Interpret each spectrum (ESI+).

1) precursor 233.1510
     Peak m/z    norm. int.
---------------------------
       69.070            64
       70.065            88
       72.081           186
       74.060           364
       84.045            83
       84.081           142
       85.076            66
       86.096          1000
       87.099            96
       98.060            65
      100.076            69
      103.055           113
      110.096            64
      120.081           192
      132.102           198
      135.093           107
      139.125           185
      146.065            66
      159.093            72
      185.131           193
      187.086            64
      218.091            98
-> Likely formula C10H20N2O4 ([M+H]+, ion C10H21N2O4+). Class: Carboxylic acids and derivatives. Observed at 33 s.
Annotated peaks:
  69.070: C5H9+
  70.065: C4H8N+
  72.081: C4H10N+
  74.060: C3H8NO+
  84.045: C4H6NO+
  84.081: C5H10N+
  85.076: C4H9N2+
  86.096: C5H12N+
  98.060: C5H8NO+
  100.076: C5H10NO+
  103.055: C8H7+
  110.096: C7H12N+
  120.081: C8H10N+
  132.102: C6H14NO2+
  135.093: C8H11N2+ (C2H10O4 lost)
  139.125: C8H15N2+ (C2H6O4 lost)
  185.131: C9H17N2O2+ (CH4O2 lost)
Candidates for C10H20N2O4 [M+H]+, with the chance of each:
  0.07 Threonylleucine, CC(C)CC(NC(=O)C(N)C(C)O)C(=O)O
  0.06 Thr-Ile, CCC(C)C(NC(=O)C(N)C(C)O)C(=O)O
  0.87 none of these

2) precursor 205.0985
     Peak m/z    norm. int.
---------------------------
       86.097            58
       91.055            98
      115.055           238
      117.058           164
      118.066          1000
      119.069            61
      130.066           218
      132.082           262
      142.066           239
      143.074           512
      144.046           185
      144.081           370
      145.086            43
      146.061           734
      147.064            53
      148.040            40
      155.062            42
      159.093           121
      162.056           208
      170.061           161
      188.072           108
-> C11H12N2O2, seen as [M+H]+. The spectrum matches Tryptophan, C(=O)(O)C(N)Cc1c[nH]c2ccccc12 (MSI level 2). Stereochemistry is not determined. Class: Indoles and derivatives. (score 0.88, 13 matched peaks). Observed at 42 s.
Annotated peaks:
  91.055: C7H7+
  115.055: C9H7+ (C2H6N2O2 lost)
  118.066: C8H8N+ (piece *c1c[nH]c2ccccc12)
  130.066: C9H8N+ indolylmethyl (quinolinium)
  132.082: C9H10N+ (piece *Cc1c[nH]c2ccccc12)
  142.066: C10H8N+ (CH5NO2 lost)
  144.081: C10H10N+ (CH3NO2 lost)
  146.061: C9H8NO+ (C2H5NO lost)
  159.093: C10H11N2+ tryptophan immonium
  170.061: C11H8NO+ (H2O + NH3 lost)
  188.072: C11H10NO2+ (NH3 lost)

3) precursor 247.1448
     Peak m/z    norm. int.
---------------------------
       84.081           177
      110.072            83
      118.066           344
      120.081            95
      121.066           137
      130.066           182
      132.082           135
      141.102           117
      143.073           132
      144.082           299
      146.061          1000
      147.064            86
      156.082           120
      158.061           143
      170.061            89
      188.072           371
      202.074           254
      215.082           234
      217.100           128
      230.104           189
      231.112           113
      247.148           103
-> Ion formula C14H19N2O2+; adduct and structure open. Observed at 48 s.
Annotated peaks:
  84.081: C5H10N+
  118.066: C8H8N+
  120.081: C8H10N+
  121.066: C8H9O+
  130.066: C9H8N+
  132.082: C9H10N+
  141.102: C7H13N2O+
  144.082: C10H10N+
  146.061: C9H8NO+
  156.082: C11H10N+ (C3H9NO2 lost)
  158.061: C10H8NO+ (C4H11NO lost)
  170.061: C11H8NO+ (C3H11NO lost)
  188.072: C11H10NO2+ (C3H9N lost)
  217.100: C12H13N2O2+ (C2H6 lost)
  231.112: C13H15N2O2+ (CH4 lost)
  247.148: C14H19N2O2+ precursor

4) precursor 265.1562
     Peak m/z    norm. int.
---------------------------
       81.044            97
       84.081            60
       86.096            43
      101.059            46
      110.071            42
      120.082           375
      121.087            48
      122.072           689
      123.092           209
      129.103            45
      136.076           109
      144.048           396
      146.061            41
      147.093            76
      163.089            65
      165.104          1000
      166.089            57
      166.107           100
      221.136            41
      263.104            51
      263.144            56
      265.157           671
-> Ion formula C14H21N2O3+; adduct and structure open. Another ion of the same compound would help confirm this. Observed at 49 s.
Annotated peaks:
  81.044: C4H5N2+
  84.081: C5H10N+
  86.096: C5H12N+
  101.059: C5H9O2+
  120.082: C8H10N+
  123.092: C7H11N2+
  129.103: C6H13N2O+
  136.076: C8H10NO+
  146.061: C9H8NO+
  147.093: C9H11N2+
  163.089: C9H11N2O+
  165.104: C9H13N2O+
  166.089: C9H12NO2+ (C5H9NO lost)
  265.157: C14H21N2O3+ precursor

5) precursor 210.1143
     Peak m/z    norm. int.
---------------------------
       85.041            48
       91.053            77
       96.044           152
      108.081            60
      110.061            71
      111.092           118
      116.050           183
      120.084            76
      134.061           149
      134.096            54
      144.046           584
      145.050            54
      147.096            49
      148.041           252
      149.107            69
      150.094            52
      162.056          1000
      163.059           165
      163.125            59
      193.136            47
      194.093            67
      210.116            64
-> Ion formula C11H16NO3+; adduct and structure open. Observed at 53 s.
Annotated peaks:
  96.044: C5H6NO+
  108.081: C7H10N+
  110.061: C6H8NO+
  116.050: C8H6N+ (C3H10O3 lost)
  134.061: C8H8NO+ (C3H8O2 lost)
  134.096: C9H12N+ (C2H4O3 lost)
  144.046: C9H6NO+ (C2H10O2 lost)
  148.041: C8H6NO2+ (C3H10O lost)
  150.094: C9H12NO+ (C2H4O2 lost)
  162.056: C9H8NO2+ (C2H8O lost)

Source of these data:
Source: Homo sapiens
MS platform: maXis
Preparation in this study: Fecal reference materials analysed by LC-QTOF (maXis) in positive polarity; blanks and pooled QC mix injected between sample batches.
Material: homogenized human fecal material
Method: positive polarity, maXis Q-TOF
Dataset: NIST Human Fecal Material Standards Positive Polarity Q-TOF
